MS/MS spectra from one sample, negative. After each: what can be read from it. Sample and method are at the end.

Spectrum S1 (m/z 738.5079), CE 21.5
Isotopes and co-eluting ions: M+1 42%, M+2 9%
S [above 30% of base peak]: [277.2171 [C18H29O2-],738.5080 [precursor],281.2485 [C18H33O2-],279.2328 [C18H31O2-]]
W [below 10%]: [478.2930 [C23H45NO7P-],82.0588,140.0105,476.2799]
Fragments are those of a phosphatidylethanolamine. Mass fits PE 36:4, C41H74NO8P, as [M-H]-. RT 746 s.

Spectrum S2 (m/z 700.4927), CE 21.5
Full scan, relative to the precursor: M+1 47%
S [above 30% of base peak]: [265.2170 [C17H29O2-],700.4892 [precursor],279.2324 [C18H31O2-]]
M [10-30%]: [255.2330 [C16H31O2-],241.2170 [C15H29O2-],267.2321 [C17H31O2-],452.2778 [C21H43NO7P-]]
W [below 10%]: [297.3390,401.8836,195.8705,227.7661]
C38H71NO8P-; most likely C38H72NO8P as [M-H]-. No structure assigned. Class: Glycerophospholipids. RT 759 s.

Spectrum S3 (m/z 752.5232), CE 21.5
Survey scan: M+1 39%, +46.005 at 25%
S [above 30% of base peak]: [293.2486 [C19H33O2-],279.2325 [C18H31O2-],752.5232 [precursor]]
W [below 10%]: [476.2769 [C23H43NO7P-],490.2933,509.5016,106.9143,61.9398,450.9186,179.8929]
C42H75NO8P-; most likely C42H76NO8P as [M-H]-. No structure assigned. Class: Glycerophospholipids. RT 759 s.

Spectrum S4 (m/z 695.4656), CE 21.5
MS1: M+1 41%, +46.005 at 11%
S [above 30% of base peak]: [415.2250 [C21H36O6P-],279.2324 [C18H31O2-],695.4633 [precursor],152.9948 [C3H6O5P-]]
M [10-30%]: [433.2358 [C21H38O7P-],78.9575]
W [below 10%]: [500.1807,142.9624]
[M-H]- of PA 18:2_18:2, C39H69O8P (rule-based lipid annotation). RT 769 s.

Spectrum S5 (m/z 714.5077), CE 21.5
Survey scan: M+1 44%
S [above 30% of base peak]: [279.2327 [C18H31O2-],714.5076 [precursor],255.2326 [C16H31O2-]]
W [below 10%]: [452.2781 [C21H43NO7P-]]
phosphatidylethanolamine; PE 16:0_18:2; C39H74NO8P; [M-H]-. RT 800 s.

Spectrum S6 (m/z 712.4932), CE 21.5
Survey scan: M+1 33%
S [above 30% of base peak]: [277.2173 [C18H29O2-],712.4914 [precursor],255.2329 [C16H31O2-]]
M [10-30%]: [279.2332 [C18H31O2-]]
W [below 10%]: [253.2169 [C16H29O2-],158.9742,452.2747,219.1105,434.2649,600.0209,450.2626,88.8853]
C39H71NO8P-; most likely C39H72NO8P as [M-H]-. No structure assigned. Class: Glycerophospholipids. RT 745 s.

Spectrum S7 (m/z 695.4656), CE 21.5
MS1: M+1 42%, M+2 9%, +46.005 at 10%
S [above 30% of base peak]: [415.2253 [C21H36O6P-],279.2328 [C18H31O2-],695.4660 [precursor],433.2349 [C21H38O7P-],152.9945]
M [10-30%]: [78.9575]
W [below 10%]: [417.2402 [C21H38O6P-],415.2810,281.2499,134.9835,96.9682,413.2110,277.2172]
Lipid: PA 18:2_18:2 (C39H69O8P, [M-H]-). RT 748 s.

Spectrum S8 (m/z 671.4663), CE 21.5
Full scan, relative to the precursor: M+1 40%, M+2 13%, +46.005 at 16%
S [above 30% of base peak]: [391.2257 [C19H36O6P-],255.2330 [C16H31O2-],671.4656 [precursor],409.2360 [C19H38O7P-],279.2321 [C18H31O2-]]
M [10-30%]: [152.9944,78.9575,415.2262 [C21H36O6P-],218.9899]
W [below 10%]: [492.8253,433.2334,294.8098]
[M-H]- of PA 16:0_18:2, C37H69O8P (rule-based lipid annotation). RT 779 s.

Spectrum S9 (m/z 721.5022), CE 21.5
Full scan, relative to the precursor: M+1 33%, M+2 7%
S [above 30% of base peak]: [721.5023 [precursor],255.2328 [C16H31O2-]]
W [below 10%]: [391.2262 [C19H36O6P-],483.2734 [C22H44O9P-],152.9947 [C3H6O5P-],706.3831,574.7720,61.9665,158.8806,241.2149,345.0221,75.1077,146.8939]
Fragments are those of a phosphatidylglycerol (or its isomer BMP). Mass fits PG 16:0_16:0, C38H75O10P, as [M-H]-. RT 795 s.

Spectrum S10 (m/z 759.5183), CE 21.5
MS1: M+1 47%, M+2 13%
S [above 30% of base peak]: [759.5180 [precursor],279.2328 [C18H31O2-]]
M [10-30%]: [269.2485 [C17H33O2-]]
W [below 10%]: [152.9945,405.2400 [C20H38O6P-],497.2902,479.2773 [C23H44O8P-],293.2484,489.2614,255.2331,415.2274,279.2649,219.1749]
phosphatidylglycerol (or its isomer BMP); PG 17:0_18:2; C41H77O10P; [M-H]-. Chain lengths come from the fragments; sn-positions and double-bond positions are open. RT 769 s.

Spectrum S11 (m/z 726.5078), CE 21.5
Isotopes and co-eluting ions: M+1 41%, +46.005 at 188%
S [above 30% of base peak]: [279.2328 [C18H31O2-],267.2325 [C17H31O2-],726.5062 [precursor]]
W [below 10%]: [277.2170 [C18H29O2-],467.4433,464.2757,211.9987,182.0462 [C8H8NO4-],704.2946,265.2150,490.0129,119.9662]
C40H73NO8P-; most likely C40H74NO8P as [M-H]-. No structure assigned. Class: Glycerophospholipids. RT 756 s.

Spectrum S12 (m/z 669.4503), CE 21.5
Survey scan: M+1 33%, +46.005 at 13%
S [above 30% of base peak]: [391.2254 [C19H36O6P-],255.2329 [C16H31O2-],669.4492 [precursor],152.9946,277.2166 [C18H29O2-],409.2367 [C19H38O7P-]]
M [10-30%]: [413.2104 [C21H34O6P-],78.9575]
W [below 10%]: [96.9877,622.4078,143.1594,106.8457]
Level 3: PA 16:0_18:3 | C37H67O8P | [M-H]-. RT 745 s.

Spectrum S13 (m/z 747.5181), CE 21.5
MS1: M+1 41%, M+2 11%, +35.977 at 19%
S [above 30% of base peak]: [747.5182 [precursor],255.2329 [C16H31O2-],281.2486 [C18H33O2-]]
W [below 10%]: [152.9946,315.9207,469.4707,126.9506,551.5583,155.9741,54.9040]
[M-H]- of PG 16:0_18:1, C40H77O10P (rule-based lipid annotation). RT 806 s.

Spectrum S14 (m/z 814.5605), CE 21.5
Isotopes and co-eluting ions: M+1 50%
S [above 30% of base peak]: [754.5390 [C42H77NO8P- (loss of C2H4O2)],277.2171 [C18H29O2-]]
M [10-30%]: [269.2484 [C17H33O2-]]
W [below 10%]: [494.3247 [C24H49NO7P-],71.0378,71.0416,267.2321,277.2478,484.2870]
PC 17:0_18:3, C43H80NO8P, [M+HCOO]-; phosphatidylcholine by its class-specific fragments. RT 764 s.

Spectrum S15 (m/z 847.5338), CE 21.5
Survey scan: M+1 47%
S [above 30% of base peak]: [847.5339 [precursor]]
W [below 10%]: [241.0113 [C6H10O8P-],405.2400 [C20H38O6P-],567.2927 [C26H48O11P-],269.2488 [C17H33O2-],279.2324 [C18H31O2-],70.8997,415.2261 [C21H36O6P-],152.9942,577.2753,223.0009 [C6H8O7P-]]
Head-group and chain ions give phosphatidylinositol: PI 17:0_18:2, C44H81O13P, [M-H]-. Double-bond positions are not determined. RT 752 s.

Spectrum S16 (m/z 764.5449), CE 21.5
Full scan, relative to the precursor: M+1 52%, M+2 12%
S [above 30% of base peak]: [704.5233 [C38H75NO8P- (loss of C2H4O2)],241.2169 [C15H29O2-]]
M [10-30%]: [255.2322 [C16H31O2-]]
W [below 10%]: [480.3110,219.2216,335.3189,343.1259,219.2411,82.9184]
[M+HCOO]- of PC 15:0_16:0, C39H78NO8P (rule-based lipid annotation). RT 776 s.

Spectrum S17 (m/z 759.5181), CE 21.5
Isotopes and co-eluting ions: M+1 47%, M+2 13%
S [above 30% of base peak]: [759.5174 [precursor],269.2480 [C17H33O2-]]
M [10-30%]: [279.2325 [C18H31O2-]]
W [below 10%]: [634.4709 [C38H67O5P-•],415.2265 [C28H31O3-],152.9941,255.2315,150.1122,429.4312 [C27H57O3-],83.8940]
Tentative composition C41H76O10P-. RT 758 s.

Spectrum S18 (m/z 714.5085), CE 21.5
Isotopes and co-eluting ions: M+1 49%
S [above 30% of base peak]: [253.2170 [C16H29O2-],714.5065 [precursor],281.2485 [C18H33O2-]]
W [below 10%]: [279.2315,219.0612,509.2966,50.9949,172.1731,117.8828,82.9337]
C39H73NO8P-; most likely C39H74NO8P as [M-H]-. No structure assigned. Class: Glycerophospholipids. RT 779 s.

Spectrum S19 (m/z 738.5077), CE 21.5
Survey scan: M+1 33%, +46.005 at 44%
S [above 30% of base peak]: [279.2328 [C18H31O2-],738.5085 [precursor]]
M [10-30%]: [277.2176 [C18H29O2-]]
W [below 10%]: [219.0471,281.2492,476.2753,639.7632,512.2086,338.7925,176.1048,279.2018,219.0281]
C41H73NO8P-; most likely C41H74NO8P as [M-H]-. No structure assigned. Class: Glycerophospholipids. RT 756 s.

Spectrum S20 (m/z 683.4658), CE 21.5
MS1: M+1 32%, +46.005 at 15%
S [above 30% of base peak]: [405.2401 [C20H38O6P-],269.2486 [C17H33O2-],683.4627 [precursor],152.9942,277.2168 [C18H29O2-],423.2515 [C20H40O7P-]]
M [10-30%]: [413.2118,78.9576,308.0276,596.2595]
W [below 10%]: [267.2320 [C17H31O2-],239.9764,50.0627]
Lipid: PA 17:0_18:3 (C38H69O8P, [M-H]-). RT 752 s.

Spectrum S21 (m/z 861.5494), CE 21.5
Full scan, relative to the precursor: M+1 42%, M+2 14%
S [above 30% of base peak]: [861.5484 [precursor]]
W [below 10%]: [281.2485 [C18H33O2-],241.0107 [C6H10O8P-],579.2946 [C27H48O11P-],417.2417 [C21H38O6P-],120.9539,122.9300]
Lipid: PI 18:1_18:1 (C45H83O13P, [M-H]-). RT 807 s.

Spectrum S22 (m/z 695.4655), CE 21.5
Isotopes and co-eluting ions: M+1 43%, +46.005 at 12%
S [above 30% of base peak]: [279.2327 [C18H31O2-],415.2250 [C21H36O6P-],695.4640 [precursor],152.9946,433.2354 [C21H38O7P-]]
M [10-30%]: [78.9574]
W [below 10%]: [281.2480 [C18H33O2-],417.2433,96.9680,415.1672,270.1197,76.0058,464.5127,219.0210,219.0038]
[M-H]- of PA 18:2_18:2, C39H69O8P (rule-based lipid annotation). RT 738 s.

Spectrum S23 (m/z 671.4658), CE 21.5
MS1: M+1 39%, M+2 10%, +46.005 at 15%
S [above 30% of base peak]: [391.2253 [C19H36O6P-],255.2326 [C16H31O2-],671.4652 [precursor],409.2356 [C19H38O7P-],152.9947 [C3H6O5P-],279.2327 [C18H31O2-]]
M [10-30%]: [415.2249 [C21H36O6P-],78.9575]
W [below 10%]: [96.9681,433.2377]
phosphatidic acid; PA 16:0_18:2; C37H69O8P; [M-H]-. RT 800 s.

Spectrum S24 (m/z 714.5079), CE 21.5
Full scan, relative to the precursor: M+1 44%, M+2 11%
S [above 30% of base peak]: [253.2170 [C16H29O2-],714.5073 [precursor],281.2484 [C18H33O2-]]
W [below 10%]: [279.2326 [C18H31O2-],478.2933 [C23H45NO7P-],255.2329]
[M-H]- of PE 16:1_18:1, C39H74NO8P (rule-based lipid annotation). RT 790 s.

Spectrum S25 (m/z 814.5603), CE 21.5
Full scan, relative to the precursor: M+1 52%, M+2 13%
S [above 30% of base peak]: [754.5392 [C42H77NO8P- (loss of C2H4O2)],277.2171 [C18H29O2-]]
M [10-30%]: [269.2485 [C17H33O2-]]
W [below 10%]: [279.2327 [C18H31O2-],494.3244 [C24H49NO7P-],267.2325]
phosphatidylcholine; PC 17:0_18:3; C43H80NO8P; [M+HCOO]-. RT 754 s.

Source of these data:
Organism: Solanum lycopersicum
Acquired on: Thermo Q Exactive Plus Orbitrap
Preparation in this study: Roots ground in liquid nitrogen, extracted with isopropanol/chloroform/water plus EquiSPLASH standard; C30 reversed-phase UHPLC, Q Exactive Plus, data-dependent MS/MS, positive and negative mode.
Material: roots
Strain: Moneymaker
Treatment: hypoxia (48 h waterlogging)
Method: C30 reversed phase, negative mode
Extract: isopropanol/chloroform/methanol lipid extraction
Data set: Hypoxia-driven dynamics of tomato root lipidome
